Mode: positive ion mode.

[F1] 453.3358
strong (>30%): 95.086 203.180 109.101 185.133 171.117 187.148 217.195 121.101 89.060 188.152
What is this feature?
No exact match. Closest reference: 3-O-acetyl-11-hydroxy-beta-boswellic acid, CC(=O)OC1CCC2(C)C(CCC3(C)C2C(O)C=C2C4C(C)C(C)CCC4(C)CCC23C)C1(C)C(=O)O ([M+H-H2O]+ 497.3625), shifted by -44.0262 (-C2H4O). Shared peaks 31, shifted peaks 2. Ion formula C30H45O3+. The formula is firmer than the structure. It comes off at 7.2 min.
Peak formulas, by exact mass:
- 95.086 C7H11+
- 109.101 C8H13+
- 171.117 C13H15+
- 185.133 C14H17+
- 187.148 C14H19+
- 203.180 C15H23+
- 217.195 C16H25+

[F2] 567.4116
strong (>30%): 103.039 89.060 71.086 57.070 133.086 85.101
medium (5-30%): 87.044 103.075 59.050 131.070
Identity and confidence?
Ion C29H59O10+, likely [M+H]+ of C29H58O10; structure open. Likely class: Carboxylic acids and derivatives. (p = 0.98). It comes off at 7.3 min.
Peak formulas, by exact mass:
- 57.070 C4H9+
- 59.050 C3H7O+
- 71.086 C5H11+
- 85.101 C6H13+
- 87.044 C4H7O2+
- 89.060 C4H9O2+
- 103.039 C4H7O3+
- 103.075 C5H11O2+
- 131.070 C6H11O3+
- 133.086 C6H13O3+

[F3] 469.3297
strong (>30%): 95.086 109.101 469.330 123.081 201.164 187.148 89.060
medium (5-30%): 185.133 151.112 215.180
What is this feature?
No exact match. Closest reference: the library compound, CC(=CCCC(C)C1CCC2(C)C3=CCC4C(C)(C)C(=O)CCC4(C)C3CCC12C)C(=O)O ([M+H]+ 455.3520), shifted by +13.9793 (+O -H2). 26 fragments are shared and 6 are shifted. Likely C30H44O4, observed as [M+H]+. The link is tentative. It comes off at 7.3 min.
Peak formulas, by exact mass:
- 95.086 C7H11+
- 109.101 C8H13+
- 123.081 C8H11O+
- 151.112 C10H15O+
- 187.148 C14H19+
- 201.164 C15H21+
- 215.180 C16H23+
- 469.330 C30H45O4+ (precursor)

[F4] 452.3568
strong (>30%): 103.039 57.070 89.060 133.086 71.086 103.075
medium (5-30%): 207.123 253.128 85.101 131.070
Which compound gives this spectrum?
Ion C23H50NO7+, likely [M+NH4]+ of C23H46O7; structure open. Likely class: Carboxylic acids and derivatives. (p = 0.96). It comes off at 7.3 min.
Peak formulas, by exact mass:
- 57.070 C4H9+
- 71.086 C5H11+
- 85.101 C6H13+
- 89.060 C4H9O2+
- 103.039 C4H7O3+
- 103.075 C5H11O2+
- 131.070 C6H11O3+
- 133.086 C6H13O3+
- 207.123 C9H19O5+
- 253.128 C10H21O7+
Possible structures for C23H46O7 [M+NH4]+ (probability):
- CCCCCCCCCCCCCOCCOCCOCCOCCOCC(=O)O, p=0.30
- CCCCCCCCCCCCCOC(=O)COCCOCCOCCOCCO, p=0.18
- not listed, p=0.52

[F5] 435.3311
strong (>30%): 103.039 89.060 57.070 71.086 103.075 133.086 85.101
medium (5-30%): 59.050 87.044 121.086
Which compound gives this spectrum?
Ion C23H47O7+, likely [M+H]+ of C23H46O7; structure open. (p = 0.96). It comes off at 7.3 min.
Peak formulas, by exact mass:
- 57.070 C4H9+
- 59.050 C3H7O+
- 71.086 C5H11+
- 85.101 C6H13+
- 87.044 C4H7O2+
- 89.060 C4H9O2+
- 103.039 C4H7O3+
- 103.075 C5H11O2+
- 133.086 C6H13O3+
Possible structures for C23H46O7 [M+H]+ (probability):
- CCCCCCCCCCCCCOC(=O)COCCOCCOCCOCCO, p=0.26
- CCCCCCCCCCCCCOCCOCCOCCOCCOCC(=O)O, p=0.07
- not listed, p=0.67

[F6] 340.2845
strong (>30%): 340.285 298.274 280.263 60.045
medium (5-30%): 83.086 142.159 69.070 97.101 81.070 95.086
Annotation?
Ion C20H38NO3+, likely [M+H]+ of C20H37NO3; structure open. Likely class: Fatty Acyls. (p = 0.80). It comes off at 7.3 min.
Peak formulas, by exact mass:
- 60.045 C2H6NO+
- 69.070 C5H9+
- 81.070 C6H9+
- 83.086 C6H11+
- 95.086 C7H11+
- 97.101 C7H13+
- 142.159 C9H20N+
- 280.263 C18H34NO+
- 298.274 C18H36NO2+
- 340.285 C20H38NO3+ (precursor)

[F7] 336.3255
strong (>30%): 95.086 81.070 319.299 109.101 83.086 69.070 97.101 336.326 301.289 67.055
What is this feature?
Ion C22H42NO+, likely [M+H]+ of C22H41NO; structure open. (p = 0.94). It comes off at 7.3 min.
Peak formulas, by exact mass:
- 67.055 C5H7+
- 69.070 C5H9+
- 81.070 C6H9+
- 83.086 C6H11+
- 95.086 C7H11+
- 97.101 C7H13+
- 109.101 C8H13+
- 301.289 C22H37+
- 319.299 C22H39O+
- 336.326 C22H42NO+ (precursor)

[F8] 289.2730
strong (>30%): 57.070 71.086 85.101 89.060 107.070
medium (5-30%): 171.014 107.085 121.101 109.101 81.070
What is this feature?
Ion C17H37O3+, likely [M+H]+ of C17H36O3; structure open. (p = 0.98). It comes off at 7.3 min.
Peak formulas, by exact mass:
- 57.070 C4H9+
- 71.086 C5H11+
- 81.070 C6H9+
- 85.101 C6H13+
- 107.070 C4H11O3+
- 107.085 C8H11+
- 109.101 C8H13+
Possible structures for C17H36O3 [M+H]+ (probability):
- 2-(2-tridecoxyethoxy)ethanol, CCCCCCCCCCCCCOCCOCCO, p=0.30
- 2-[2-(11-methyldodecoxy)ethoxy]ethanol, CC(C)CCCCCCCCCCOCCOCCO, p=0.04
- not listed, p=0.66

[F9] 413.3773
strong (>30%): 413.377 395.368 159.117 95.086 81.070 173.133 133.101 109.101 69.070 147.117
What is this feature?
Ion formula C29H49O+; adduct and structure open. (p = 1.00). It comes off at 7.3 min.
Peak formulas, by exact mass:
- 69.070 C5H9+
- 81.070 C6H9+
- 95.086 C7H11+
- 109.101 C8H13+
- 133.101 C10H13+
- 147.117 C11H15+
- 159.117 C12H15+
- 173.133 C13H17+
- 395.368 C29H47+
- 413.377 C29H49O+ (precursor)

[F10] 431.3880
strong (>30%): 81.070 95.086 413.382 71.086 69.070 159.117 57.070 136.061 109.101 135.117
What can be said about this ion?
Ion C29H51O2+, likely [M+H]+ of C29H50O2; structure open. (p = 0.92). It comes off at 7.4 min.
Peak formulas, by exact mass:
- 57.070 C4H9+
- 69.070 C5H9+
- 71.086 C5H11+
- 81.070 C6H9+
- 95.086 C7H11+
- 109.101 C8H13+
- 135.117 C10H15+
- 159.117 C12H15+
Possible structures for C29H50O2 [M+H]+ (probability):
- Stigmast-4-ene-3,6-diol, CCC(CCC(C)C1CCC2C3CC(O)C4=CC(O)CCC4(C)C3CCC12C)C(C)C, p=0.19
- CCC(CCC(C)C1CCC2C3CC4OC45CC(O)CCC5(C)C3CCC12C)C(C)C, p=0.04
- 24-Ethylcholest-14-ene-3,16-diol, CCC(CCC(C)C1C(O)C=C2C3CCC4CC(O)CCC4(C)C3CCC21C)C(C)C, p=0.04
- not listed, p=0.73

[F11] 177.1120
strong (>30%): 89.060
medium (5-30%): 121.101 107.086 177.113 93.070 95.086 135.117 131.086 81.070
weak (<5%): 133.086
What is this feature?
Ion formula C8H17O4+; adduct and structure open. May be an in-source fragment. (p = 0.99). It comes off at 7.4 min.
Peak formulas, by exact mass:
- 81.070 C6H9+
- 89.060 C4H9O2+
- 93.070 C7H9+
- 95.086 C7H11+
- 133.086 C6H13O3+
- 177.113 C8H17O4+ (precursor)

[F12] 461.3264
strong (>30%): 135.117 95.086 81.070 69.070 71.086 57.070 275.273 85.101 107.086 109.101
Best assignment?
Tentative composition C28H45O5+. This ion alone may not settle the call. (p = 0.66). It comes off at 7.4 min.
Peak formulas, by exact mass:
- 57.070 C4H9+
- 69.070 C5H9+
- 71.086 C5H11+
- 81.070 C6H9+
- 85.101 C6H13+
- 95.086 C7H11+
- 107.086 C8H11+
- 109.101 C8H13+
- 135.117 C10H15+
- 275.273 C20H35+

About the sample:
Acquired on: Q Exactive
Run type: blank
Method: C18 RP-UHPLC Q Exactive positive
Data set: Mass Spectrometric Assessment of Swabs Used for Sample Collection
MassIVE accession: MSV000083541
